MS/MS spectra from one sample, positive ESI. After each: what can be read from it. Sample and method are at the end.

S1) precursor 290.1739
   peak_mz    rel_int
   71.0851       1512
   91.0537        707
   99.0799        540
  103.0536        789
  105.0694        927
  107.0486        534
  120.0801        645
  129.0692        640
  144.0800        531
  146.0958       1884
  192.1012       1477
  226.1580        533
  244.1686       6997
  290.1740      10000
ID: The ion is C17H24NO3+. Class: Carboxylic acids and derivatives. (p = 1.00). Retention 2.1 min. CE 35.
Peaks:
  290.1740 C17H24NO3+ precursor
  244.1686 C16H22NO+ (loss of CH2O2)
  226.1580 C16H20N+ (loss of CH2O2 + H2O)
  192.1012 C11H14NO2+ (loss of C6H10O)
  146.0958 C10H12N+
  144.0800 C10H10N+
  129.0692 C10H9+
  120.0801 C8H10N+
  107.0486 C7H7O+
  105.0694 C8H9+
  103.0536 C8H7+
  99.0799 C6H11O+
  91.0537 C7H7+
  71.0851 C5H11+

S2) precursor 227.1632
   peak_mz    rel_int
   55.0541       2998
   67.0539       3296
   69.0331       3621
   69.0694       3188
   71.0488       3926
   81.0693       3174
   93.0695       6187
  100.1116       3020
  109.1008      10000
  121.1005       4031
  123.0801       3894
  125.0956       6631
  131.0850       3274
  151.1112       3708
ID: Likely formula C13H22O3 ([M+H]+, ion C13H23O3+). (p = 0.97). Retention 2.0 min. CE 35.
Peaks:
  151.1112 C10H15O+ (loss of C3H8O2)
  131.0850 C10H11+ (loss of C3H12O3)
  125.0956 C8H13O+
  123.0801 C8H11O+
  121.1005 C9H13+
  109.1008 C8H13+
  93.0695 C7H9+
  81.0693 C6H9+
  71.0488 C4H7O+
  69.0694 C5H9+
  69.0331 C4H5O+
  67.0539 C5H7+
  55.0541 C4H7+
Structure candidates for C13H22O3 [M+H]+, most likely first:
  4,5-Dihydroblumenol A, CC(O)C=CC1(O)C(C)CC(=O)CC1(C)C (8%)
  Corchoionol A, CC(O)C=CC12OC1(C)CC(O)CC2(C)C (4%)
  none of these (88%)

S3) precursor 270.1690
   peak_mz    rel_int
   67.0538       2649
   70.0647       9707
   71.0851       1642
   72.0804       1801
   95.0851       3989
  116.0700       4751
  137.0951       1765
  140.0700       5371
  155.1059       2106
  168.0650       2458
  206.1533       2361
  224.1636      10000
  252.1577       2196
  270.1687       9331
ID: Likely formula C14H23NO4 ([M+H]+, ion C14H24NO4+). Class: Carboxylic acids and derivatives. (p = 0.85). Retention 2.4 min. CE 35.
Peaks:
  270.1687 C14H24NO4+ precursor
  252.1577 C14H22NO3+ (loss of H2O)
  224.1636 C13H22NO2+ (loss of CH2O2)
  206.1533 C13H20NO+ (loss of CH2O2 + H2O)
  168.0650 C8H10NO3+
  155.1059 C9H15O2+
  140.0700 C7H10NO2+
  137.0951 C9H13O+
  116.0700 C5H10NO2+
  95.0851 C7H11+
  72.0804 C4H10N+
  71.0851 C5H11+
  70.0647 C4H8N+
  67.0538 C5H7+

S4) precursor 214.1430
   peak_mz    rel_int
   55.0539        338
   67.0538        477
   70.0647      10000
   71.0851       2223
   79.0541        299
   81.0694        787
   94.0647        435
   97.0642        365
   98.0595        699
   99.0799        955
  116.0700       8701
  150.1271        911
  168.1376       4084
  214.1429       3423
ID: Likely formula C11H19NO3 ([M+H]+, ion C11H20NO3+). Class: Carboxylic acids and derivatives. (p = 0.96). Retention 2.2 min. CE 35.
Peaks:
  214.1429 C11H20NO3+ precursor
  168.1376 C10H18NO+ (loss of CH2O2)
  150.1271 C10H16N+ (loss of CH2O2 + H2O)
  116.0700 C5H10NO2+ (loss of C6H10O)
  99.0799 C6H11O+
  98.0595 C5H8NO+
  94.0647 C6H8N+
  81.0694 C6H9+
  71.0851 C5H11+
  70.0647 C4H8N+
  67.0538 C5H7+
Structure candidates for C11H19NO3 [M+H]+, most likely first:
  1-(4-methylpentanoyl)pyrrolidine-2-carboxylic acid, CC(C)CCC(=O)N1CCCC1C(=O)O (in silico) (11%)
  1-hexanoylpyrrolidine-2-carboxylic acid, CCCCCC(=O)N1CCCC1C(=O)O (8%)
  none of these (81%)

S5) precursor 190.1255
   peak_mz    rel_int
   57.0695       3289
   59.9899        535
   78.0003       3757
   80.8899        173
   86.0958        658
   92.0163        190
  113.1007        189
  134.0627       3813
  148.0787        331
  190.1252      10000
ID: Likely formula C9H19NOS ([M+H]+, ion C9H20NOS+). (p = 0.86). Retention 1.9 min. CE 35.
Peaks:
  190.1252 C9H20NOS+ precursor
  148.0787 C6H14NOS+ (loss of C3H6)
  134.0627 C5H12NOS+ (loss of C4H8)
  92.0163 C2H6NOS+ (loss of C7H14)
  86.0958 C5H12N+
  78.0003 CH4NOS+
  59.9899 CH2NS+
  57.0695 C4H9+

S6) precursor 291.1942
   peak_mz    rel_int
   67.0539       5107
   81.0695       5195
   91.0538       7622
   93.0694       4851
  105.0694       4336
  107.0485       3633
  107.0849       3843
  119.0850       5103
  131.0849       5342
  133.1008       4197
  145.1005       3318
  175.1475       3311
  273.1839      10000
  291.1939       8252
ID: The ion is C18H27O3+. (p = 1.00). Retention 1.9 min. CE 35.
Peaks:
  291.1939 C18H27O3+ precursor
  273.1839 C18H25O2+ (loss of H2O)
  175.1475 C13H19+
  145.1005 C11H13+
  133.1008 C10H13+
  131.0849 C10H11+
  119.0850 C9H11+
  107.0849 C8H11+
  107.0485 C7H7O+
  105.0694 C8H9+
  93.0694 C7H9+
  91.0538 C7H7+
  81.0695 C6H9+
  67.0539 C5H7+

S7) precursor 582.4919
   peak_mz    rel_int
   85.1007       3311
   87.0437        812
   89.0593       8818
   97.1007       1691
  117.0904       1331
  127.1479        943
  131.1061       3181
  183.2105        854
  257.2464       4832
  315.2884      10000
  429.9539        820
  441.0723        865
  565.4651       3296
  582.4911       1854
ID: Likely formula C31H64O8 ([M+NH4]+, ion C31H68NO8+). Class: Organooxygen compounds. (p = 0.91). Retention 1.7 min. CE 35.
Peaks:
  582.4911 C31H68NO8+ precursor
  565.4651 C31H65O8+ (loss of NH3)
  315.2884 C19H39O3+
  257.2464 C16H33O2+
  183.2105 C13H27+
  131.1061 C7H15O2+
  127.1479 C9H19+
  117.0904 C6H13O2+
  97.1007 C7H13+
  87.0437 C4H7O2+
  85.1007 C6H13+

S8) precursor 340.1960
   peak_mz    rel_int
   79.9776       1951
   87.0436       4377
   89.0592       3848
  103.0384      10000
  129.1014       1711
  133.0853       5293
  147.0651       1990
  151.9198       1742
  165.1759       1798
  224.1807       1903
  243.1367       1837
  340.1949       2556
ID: The ion is C14H30NO8+. (p = 0.99). Retention 2.5 min. CE 35.
Peaks:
  340.1949 C14H30NO8+ precursor
  147.0651 C6H11O4+
  133.0853 C6H13O3+
  103.0384 C4H7O3+
  89.0592 C4H9O2+
  87.0436 C4H7O2+
Structure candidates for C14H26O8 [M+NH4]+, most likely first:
  1,4,7,10,13,16,19-heptaoxacyclohenicosan-2-one, O=C1COCCOCCOCCOCCOCCOCCO1 (12%)
  C=COCCOCCOCCOCCOCCOCC(=O)O (5%)
  CC(C)(C)OC(=O)COCCOCCOCCOCC(=O)O (3%)
  none of these (80%)

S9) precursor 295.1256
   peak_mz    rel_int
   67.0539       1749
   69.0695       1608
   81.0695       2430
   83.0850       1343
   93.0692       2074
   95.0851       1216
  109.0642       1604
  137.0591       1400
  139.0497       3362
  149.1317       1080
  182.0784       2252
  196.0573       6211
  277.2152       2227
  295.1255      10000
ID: The ion is C12H20N2NaO5+. Another ion of the same compound would help confirm this. (p = 0.97). Retention 2.4 min. CE 35.
Peaks:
  295.1255 C12H20N2NaO5+ precursor
  196.0573 C7H11NNaO4+ (loss of C5H9NO)
  182.0784 C7H13NNaO3+
  149.1317 C11H17+
  139.0497 C6H7N2O2+
  137.0591 C8H9O2+
  109.0642 C7H9O+
  95.0851 C7H11+
  93.0692 C7H9+
  83.0850 C6H11+
  81.0695 C6H9+
  69.0695 C5H9+
  67.0539 C5H7+

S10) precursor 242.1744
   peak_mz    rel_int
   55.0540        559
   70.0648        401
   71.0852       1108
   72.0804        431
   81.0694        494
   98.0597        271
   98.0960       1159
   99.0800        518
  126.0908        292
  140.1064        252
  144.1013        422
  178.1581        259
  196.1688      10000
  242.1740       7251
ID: Likely formula C13H23NO3 ([M+H]+, ion C13H24NO3+). Class: Carboxylic acids and derivatives. (p = 0.98). Retention 2.1 min. CE 35.
Peaks:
  242.1740 C13H24NO3+ precursor
  196.1688 C12H22NO+ (loss of CH2O2)
  144.1013 C7H14NO2+ (loss of C6H10O)
  99.0800 C6H11O+
  98.0960 C6H12N+
  81.0694 C6H9+
  72.0804 C4H10N+
  71.0852 C5H11+
  70.0648 C4H8N+
  55.0540 C4H7+

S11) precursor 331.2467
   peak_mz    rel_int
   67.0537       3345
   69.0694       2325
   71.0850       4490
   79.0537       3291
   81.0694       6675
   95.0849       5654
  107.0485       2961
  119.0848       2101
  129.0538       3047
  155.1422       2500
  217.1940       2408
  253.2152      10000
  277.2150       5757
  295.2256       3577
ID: Likely formula C18H34O5 ([M+H]+, ion C18H35O5+). (p = 0.98). Retention 2.2 min. CE 35.
Peaks:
  295.2256 C18H31O3+ (loss of 2 H2O)
  277.2150 C18H29O2+ (loss of 3 H2O)
  253.2152 C16H29O2+ (loss of C2H6O3)
  217.1940 C16H25+
  155.1422 C10H19O+
  129.0538 C6H9O3+
  119.0848 C9H11+
  107.0485 C7H7O+
  95.0849 C7H11+
  81.0694 C6H9+
  79.0537 C6H7+
  71.0850 C5H11+
  69.0694 C5H9+
  67.0537 C5H7+

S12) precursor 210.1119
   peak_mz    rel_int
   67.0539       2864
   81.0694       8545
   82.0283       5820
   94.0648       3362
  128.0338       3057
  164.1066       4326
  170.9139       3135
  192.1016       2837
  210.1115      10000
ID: The ion is C11H16NO3+. (p = 0.99). Retention 2.4 min. CE 35.
Peaks:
  210.1115 C11H16NO3+ precursor
  192.1016 C11H14NO2+ (loss of H2O)
  164.1066 C10H14NO+ (loss of CH2O2)
  128.0338 C5H6NO3+ (loss of C6H10)
  94.0648 C6H8N+
  82.0283 C4H4NO+
  81.0694 C6H9+
  67.0539 C5H7+
Structure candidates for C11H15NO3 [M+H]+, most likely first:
  5-cyclohexyl-3-methyl-1,2-oxazole-4-carboxylic acid, Cc1noc(C2CCCCC2)c1C(=O)O (32%)
  2-cyclohexyl-5-methyl-1,3-oxazole-4-carboxylic acid, Cc1oc(C2CCCCC2)nc1C(=O)O (3%)
  none of these (65%)

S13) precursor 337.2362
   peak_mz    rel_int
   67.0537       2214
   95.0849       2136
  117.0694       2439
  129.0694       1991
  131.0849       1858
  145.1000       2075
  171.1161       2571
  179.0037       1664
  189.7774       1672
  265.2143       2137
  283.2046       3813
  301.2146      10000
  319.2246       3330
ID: The ion is C20H33O4+. Class: Fatty Acyls. (p = 1.00). Retention 2.6 min. CE 35.
Peaks:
  319.2246 C20H31O3+ (loss of H2O)
  301.2146 C20H29O2+ (loss of 2 H2O)
  283.2046 C20H27O+ (loss of 3 H2O)
  265.2143 C17H29O2+ (loss of C3H4O2)
  171.1161 C13H15+
  145.1000 C11H13+
  131.0849 C10H11+
  129.0694 C10H9+
  117.0694 C9H9+
  95.0849 C7H11+
  67.0537 C5H7+

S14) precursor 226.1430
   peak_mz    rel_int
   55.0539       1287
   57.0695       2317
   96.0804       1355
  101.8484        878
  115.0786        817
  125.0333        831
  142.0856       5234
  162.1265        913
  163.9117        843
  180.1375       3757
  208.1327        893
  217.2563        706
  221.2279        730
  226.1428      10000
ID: The ion is C12H20NO3+. (p = 0.98). Retention 2.4 min. CE 35.
Peaks:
  226.1428 C12H20NO3+ precursor
  208.1327 C12H18NO2+ (loss of H2O)
  180.1375 C11H18NO+ (loss of CH2O2)
  162.1265 C11H16N+ (loss of CH2O2 + H2O)
  142.0856 C7H12NO2+ (loss of C5H8O)
  96.0804 C6H10N+
  57.0695 C4H9+
  55.0539 C4H7+

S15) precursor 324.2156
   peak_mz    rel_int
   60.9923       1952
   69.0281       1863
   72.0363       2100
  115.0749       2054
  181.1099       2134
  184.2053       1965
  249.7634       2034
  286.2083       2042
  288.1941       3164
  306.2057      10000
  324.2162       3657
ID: The ion is C18H30NO4+. (p = 0.97). Retention 2.2 min. CE 35.
Peaks:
  324.2162 C18H30NO4+ precursor
  306.2057 C18H28NO3+ (loss of H2O)
  288.1941 C18H26NO2+ (loss of 2 H2O)
  184.2053 C12H26N+
  115.0749 C6H11O2+
  60.9923 CHO3+
Structure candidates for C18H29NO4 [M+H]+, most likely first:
  CC1(CCC(=O)O)C(=NO)CCC2C1CCC1(C)C(O)CCC21 (12%)
  none of these (88%)

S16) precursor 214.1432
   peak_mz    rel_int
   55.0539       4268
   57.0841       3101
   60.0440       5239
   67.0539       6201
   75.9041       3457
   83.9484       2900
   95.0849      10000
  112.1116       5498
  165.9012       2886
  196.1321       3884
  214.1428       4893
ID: The ion is C11H20NO3+. Class: Carboxylic acids and derivatives. (p = 0.99). Retention 2.6 min. CE 35.
Peaks:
  214.1428 C11H20NO3+ precursor
  196.1321 C11H18NO2+ (loss of H2O)
  112.1116 C7H14N+
  95.0849 C7H11+
  67.0539 C5H7+
  60.0440 C2H6NO+
  55.0539 C4H7+

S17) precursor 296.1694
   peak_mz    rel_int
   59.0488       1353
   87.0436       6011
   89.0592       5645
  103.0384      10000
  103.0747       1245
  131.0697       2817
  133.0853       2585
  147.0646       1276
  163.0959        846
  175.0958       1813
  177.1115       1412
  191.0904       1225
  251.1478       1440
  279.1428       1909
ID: The ion is C12H26NO7+. (p = 0.91). Retention 2.5 min. CE 35.
Peaks:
  279.1428 C12H23O7+ (loss of NH3)
  251.1478 C11H23O6+ (loss of CH3NO)
  191.0904 C8H15O5+
  177.1115 C8H17O4+
  175.0958 C8H15O4+
  163.0959 C7H15O4+
  147.0646 C6H11O4+
  133.0853 C6H13O3+
  131.0697 C6H11O3+
  103.0747 C5H11O2+
  103.0384 C4H7O3+
  89.0592 C4H9O2+
  87.0436 C4H7O2+
  59.0488 C3H7O+

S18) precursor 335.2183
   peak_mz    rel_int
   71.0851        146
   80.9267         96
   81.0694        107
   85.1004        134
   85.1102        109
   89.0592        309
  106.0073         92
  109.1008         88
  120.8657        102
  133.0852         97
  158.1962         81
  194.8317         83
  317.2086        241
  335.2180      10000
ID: Likely formula C18H32O4 ([M+Na]+, ion C18H32NaO4+). Another ion of the same compound would help confirm this. (p = 0.92). Retention 1.8 min. CE 35.
Peaks:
  335.2180 C18H32NaO4+ precursor
  109.1008 C8H13+
  85.1004 C6H13+
  81.0694 C6H9+
  71.0851 C5H11+

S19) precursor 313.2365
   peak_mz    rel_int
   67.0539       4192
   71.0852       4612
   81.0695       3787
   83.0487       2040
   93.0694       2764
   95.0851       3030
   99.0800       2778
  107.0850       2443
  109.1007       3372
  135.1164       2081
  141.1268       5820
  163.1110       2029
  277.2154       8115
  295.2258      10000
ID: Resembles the [M+H]+ spectrum of FA 18:2;O (m/z 297.2424); the precursor differs by +O. Likely C18H32O4, observed as [M+H]+. The formula is firmer than the structure. Retention 1.9 min. CE 35.
Peaks:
  295.2258 C18H31O3+ (loss of H2O)
  277.2154 C18H29O2+ (loss of 2 H2O)
  163.1110 C11H15O+
  135.1164 C10H15+
  109.1007 C8H13+
  107.0850 C8H11+
  99.0800 C6H11O+
  95.0851 C7H11+
  93.0694 C7H9+
  83.0487 C5H7O+
  81.0695 C6H9+
  71.0852 C5H11+
  67.0539 C5H7+

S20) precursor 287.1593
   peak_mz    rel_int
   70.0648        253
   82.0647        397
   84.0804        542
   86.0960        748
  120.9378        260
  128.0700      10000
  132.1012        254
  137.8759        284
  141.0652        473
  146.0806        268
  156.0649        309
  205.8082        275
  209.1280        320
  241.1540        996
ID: Likely formula C13H22N2O5 ([M+H]+, ion C13H23N2O5+). Class: Carboxylic acids and derivatives. (p = 0.93). Retention 2.3 min. CE 35.
Peaks:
  241.1540 C12H21N2O3+ (loss of CH2O2)
  141.0652 C6H9N2O2+
  128.0700 C6H10NO2+
  86.0960 C5H12N+
  84.0804 C5H10N+

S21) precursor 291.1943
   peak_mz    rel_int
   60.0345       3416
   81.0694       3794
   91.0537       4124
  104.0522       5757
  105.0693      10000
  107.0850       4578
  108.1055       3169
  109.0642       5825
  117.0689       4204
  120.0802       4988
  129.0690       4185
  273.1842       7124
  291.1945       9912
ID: Precursor ion composition C18H27O3+; no structure assigned. Retention 2.6 min. CE 35.
Peaks:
  291.1945 C18H27O3+ precursor
  273.1842 C18H25O2+ (loss of H2O)
  129.0690 C10H9+
  117.0689 C9H9+
  109.0642 C7H9O+
  107.0850 C8H11+
  105.0693 C8H9+
  91.0537 C7H7+
  81.0694 C6H9+

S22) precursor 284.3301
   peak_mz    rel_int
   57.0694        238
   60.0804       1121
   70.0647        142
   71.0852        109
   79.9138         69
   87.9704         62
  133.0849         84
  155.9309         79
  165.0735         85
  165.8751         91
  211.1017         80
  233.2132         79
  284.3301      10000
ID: Likely formula C19H42N ([M]+, ion C19H42N+). Class: Organonitrogen compounds. (p = 0.95). Retention 2.2 min. CE 35.
Peaks:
  284.3301 C19H42N+ precursor
  71.0852 C5H11+
  60.0804 C3H10N+
  57.0694 C4H9+
Structure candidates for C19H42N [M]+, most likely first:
  cetrimonium, CCCCCCCCCCCCCCCC[N+](C)(C)C (17%)
  none of these (83%)

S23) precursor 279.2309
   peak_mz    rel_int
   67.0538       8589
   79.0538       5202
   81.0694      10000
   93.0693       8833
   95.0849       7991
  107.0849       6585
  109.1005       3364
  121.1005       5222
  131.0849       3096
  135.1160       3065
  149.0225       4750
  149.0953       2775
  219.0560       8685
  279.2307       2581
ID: The ion is C18H31O2+. Class: Fatty Acyls. (p = 1.00). Retention 2.0 min. CE 35.
Peaks:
  279.2307 C18H31O2+ precursor
  149.0953 C10H13O+
  135.1160 C10H15+
  131.0849 C10H11+
  121.1005 C9H13+
  109.1005 C8H13+
  107.0849 C8H11+
  95.0849 C7H11+
  93.0693 C7H9+
  81.0694 C6H9+
  79.0538 C6H7+
  67.0538 C5H7+

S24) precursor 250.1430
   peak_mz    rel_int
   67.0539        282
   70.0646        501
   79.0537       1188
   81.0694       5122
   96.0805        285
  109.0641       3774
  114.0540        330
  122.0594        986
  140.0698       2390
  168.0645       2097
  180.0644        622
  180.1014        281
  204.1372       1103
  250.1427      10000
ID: The ion is C14H20NO3+. Class: Carboxylic acids and derivatives. (p = 1.00). Retention 2.4 min. CE 35.
Peaks:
  250.1427 C14H20NO3+ precursor
  204.1372 C13H18NO+ (loss of CH2O2)
  180.1014 C10H14NO2+ (loss of C4H6O)
  180.0644 C9H10NO3+ (loss of C5H10)
  168.0645 C8H10NO3+ (loss of C6H10)
  140.0698 C7H10NO2+
  122.0594 C7H8NO+
  114.0540 C5H8NO2+
  109.0641 C7H9O+
  96.0805 C6H10N+
  81.0694 C6H9+
  79.0537 C6H7+
  70.0646 C4H8N+
  67.0539 C5H7+

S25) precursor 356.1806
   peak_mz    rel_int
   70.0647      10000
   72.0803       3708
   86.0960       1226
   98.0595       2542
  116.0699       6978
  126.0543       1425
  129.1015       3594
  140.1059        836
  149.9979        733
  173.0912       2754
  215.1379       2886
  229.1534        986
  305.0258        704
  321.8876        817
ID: Best ion formula, uncertain: C16H26N3O6+. (p = 0.68). Retention 2.6 min. CE 35.
Peaks:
  229.1534 C11H21N2O3+
  215.1379 C10H19N2O3+
  173.0912 C7H13N2O3+
  140.1059 C8H14NO+
  129.1015 C6H13N2O+
  126.0543 C6H8NO2+
  116.0699 C5H10NO2+
  98.0595 C5H8NO+
  86.0960 C5H12N+
  72.0803 C4H10N+
  70.0647 C4H8N+

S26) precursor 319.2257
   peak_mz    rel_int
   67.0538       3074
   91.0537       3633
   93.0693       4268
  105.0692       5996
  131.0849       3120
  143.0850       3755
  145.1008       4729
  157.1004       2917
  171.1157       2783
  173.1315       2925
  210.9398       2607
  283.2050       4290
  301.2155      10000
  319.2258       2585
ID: The ion is C20H31O3+. (p = 1.00). Retention 2.6 min. CE 35.
Peaks:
  319.2258 C20H31O3+ precursor
  301.2155 C20H29O2+ (loss of H2O)
  283.2050 C20H27O+ (loss of 2 H2O)
  173.1315 C13H17+
  171.1157 C13H15+
  157.1004 C12H13+
  145.1008 C11H13+
  143.0850 C11H11+
  131.0849 C10H11+
  105.0692 C8H9+
  93.0693 C7H9+
  91.0537 C7H7+
  67.0538 C5H7+

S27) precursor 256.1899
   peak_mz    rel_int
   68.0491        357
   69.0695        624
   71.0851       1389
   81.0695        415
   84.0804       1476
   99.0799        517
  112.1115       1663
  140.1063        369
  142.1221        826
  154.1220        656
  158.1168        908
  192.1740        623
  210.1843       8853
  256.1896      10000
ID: Likely formula C14H25NO3 ([M+H]+, ion C14H26NO3+). (p = 0.79). Retention 2.0 min. CE 35.
Peaks:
  256.1896 C14H26NO3+ precursor
  210.1843 C13H24NO+ (loss of CH2O2)
  192.1740 C13H22N+ (loss of CH2O2 + H2O)
  158.1168 C8H16NO2+ (loss of C6H10O)
  154.1220 C9H16NO+
  142.1221 C8H16NO+
  140.1063 C8H14NO+
  112.1115 C7H14N+
  99.0799 C6H11O+
  84.0804 C5H10N+
  81.0695 C6H9+
  71.0851 C5H11+
  69.0695 C5H9+
  68.0491 C4H6N+

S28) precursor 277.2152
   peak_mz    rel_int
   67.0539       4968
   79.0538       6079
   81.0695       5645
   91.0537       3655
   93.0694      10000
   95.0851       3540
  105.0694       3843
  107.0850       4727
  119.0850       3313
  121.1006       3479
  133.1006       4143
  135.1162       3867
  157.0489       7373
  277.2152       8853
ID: The ion is C18H29O2+. (p = 1.00). Retention 1.8 min. CE 35.
Peaks:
  277.2152 C18H29O2+ precursor
  135.1162 C10H15+
  133.1006 C10H13+
  121.1006 C9H13+
  119.0850 C9H11+
  107.0850 C8H11+
  105.0694 C8H9+
  95.0851 C7H11+
  93.0694 C7H9+
  91.0537 C7H7+
  81.0695 C6H9+
  79.0538 C6H7+
  67.0539 C5H7+

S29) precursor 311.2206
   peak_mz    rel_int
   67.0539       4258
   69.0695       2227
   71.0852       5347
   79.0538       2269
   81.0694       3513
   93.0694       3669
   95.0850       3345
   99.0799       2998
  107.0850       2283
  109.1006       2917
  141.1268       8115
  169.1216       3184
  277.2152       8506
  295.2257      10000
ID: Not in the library, but it fragments like FA 18:3;O offset by +15.9949 = +O. That gives C18H30O4 ([M+H]+). The formula is firmer than the structure. Retention 2.0 min. CE 35.
Peaks:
  169.1216 C10H17O2+
  109.1006 C8H13+
  107.0850 C8H11+
  99.0799 C6H11O+
  95.0850 C7H11+
  93.0694 C7H9+
  81.0694 C6H9+
  79.0538 C6H7+
  71.0852 C5H11+
  69.0695 C5H9+
  67.0539 C5H7+

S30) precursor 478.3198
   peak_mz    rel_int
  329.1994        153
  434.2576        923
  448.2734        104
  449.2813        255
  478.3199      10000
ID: Likely formula C33H39N3 ([M+H]+, ion C33H40N3+). Class: Benzene and substituted derivatives. (p = 0.92). Retention 2.2 min. CE 35.
Peaks:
  478.3199 C33H40N3+ precursor
  449.2813 C31H35N3+•
  448.2734 C31H34N3+ (loss of C2H6)
  434.2576 C30H32N3+ (loss of C3H8)
  329.1994 C23H25N2+
Structure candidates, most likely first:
  CCN=C1C=CC(=C(c2ccc(N(CC)CC)cc2)c2ccc(N(CC)CC)cc2)c2ccccc21 as [M+H]+ (46%)
  cascade blue, CCNc1cc(C(=C2C=CC(=[N+](CC)CC)C=C2)c2ccc(N(CC)CC)cc2)cc2ccccc12 as [M]+ (15%)
  CCN(CC)c1ccc(C(c2ccc(N(CC)CC)cc2)c2ccc(N3CC3)c3ccccc23)cc1 as [M+H]+ (5%)
  none of these (34%)

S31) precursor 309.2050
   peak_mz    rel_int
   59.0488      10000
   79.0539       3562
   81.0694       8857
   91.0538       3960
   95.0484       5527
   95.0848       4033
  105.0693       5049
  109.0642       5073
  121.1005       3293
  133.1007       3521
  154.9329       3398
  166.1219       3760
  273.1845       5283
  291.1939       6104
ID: The ion is C18H29O4+. (p = 1.00). Retention 2.6 min. CE 35.
Peaks:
  291.1939 C18H27O3+ (loss of H2O)
  133.1007 C10H13+
  121.1005 C9H13+
  109.0642 C7H9O+
  105.0693 C8H9+
  95.0848 C7H11+
  95.0484 C6H7O+
  91.0538 C7H7+
  81.0694 C6H9+
  79.0539 C6H7+
  59.0488 C3H7O+

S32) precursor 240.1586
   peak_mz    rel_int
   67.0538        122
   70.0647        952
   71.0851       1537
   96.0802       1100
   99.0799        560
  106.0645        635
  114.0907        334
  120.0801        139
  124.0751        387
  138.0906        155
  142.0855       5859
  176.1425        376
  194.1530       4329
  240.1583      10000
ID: Likely formula C13H21NO3 ([M+H]+, ion C13H22NO3+). Class: Carboxylic acids and derivatives. (p = 0.71). Retention 2.3 min. CE 35.
Peaks:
  240.1583 C13H22NO3+ precursor
  194.1530 C12H20NO+ (loss of CH2O2)
  176.1425 C12H18N+ (loss of CH2O2 + H2O)
  142.0855 C7H12NO2+ (loss of C6H10O)
  124.0751 C7H10NO+
  114.0907 C6H12NO+
  106.0645 C7H8N+
  99.0799 C6H11O+
  96.0802 C6H10N+
  71.0851 C5H11+
  70.0647 C4H8N+

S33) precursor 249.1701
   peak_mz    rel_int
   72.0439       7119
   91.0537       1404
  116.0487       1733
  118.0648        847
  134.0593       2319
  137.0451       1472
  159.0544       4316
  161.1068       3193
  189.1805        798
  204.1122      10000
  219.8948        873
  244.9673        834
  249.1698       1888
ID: Likely formula C13H20N4O ([M+H]+, ion C13H21N4O+). (p = 0.91). Retention 2.6 min. CE 35.
Peaks:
  249.1698 C13H21N4O+ precursor
  204.1122 C11H14N3O+ (loss of C2H7N)
  161.1068 C10H13N2+ (loss of C3H8N2O)
  137.0451 C5H5N4O+
  134.0593 C8H8NO+
  118.0648 C8H8N+
  116.0487 C8H6N+
  91.0537 C7H7+
  72.0439 C3H6NO+

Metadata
Species: Homo sapiens
Instrument: Obitrap ID-X Tribrid
Study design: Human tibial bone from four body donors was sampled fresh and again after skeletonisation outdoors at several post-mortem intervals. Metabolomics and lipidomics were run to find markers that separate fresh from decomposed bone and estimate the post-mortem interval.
Time: 2-10 days (fresh, pre-placement)
Method: HILIC, positive ESI, metabolomics
Material: tibial bone
Decomposition stage: Fresh
Clinical group: deceased body donor
Data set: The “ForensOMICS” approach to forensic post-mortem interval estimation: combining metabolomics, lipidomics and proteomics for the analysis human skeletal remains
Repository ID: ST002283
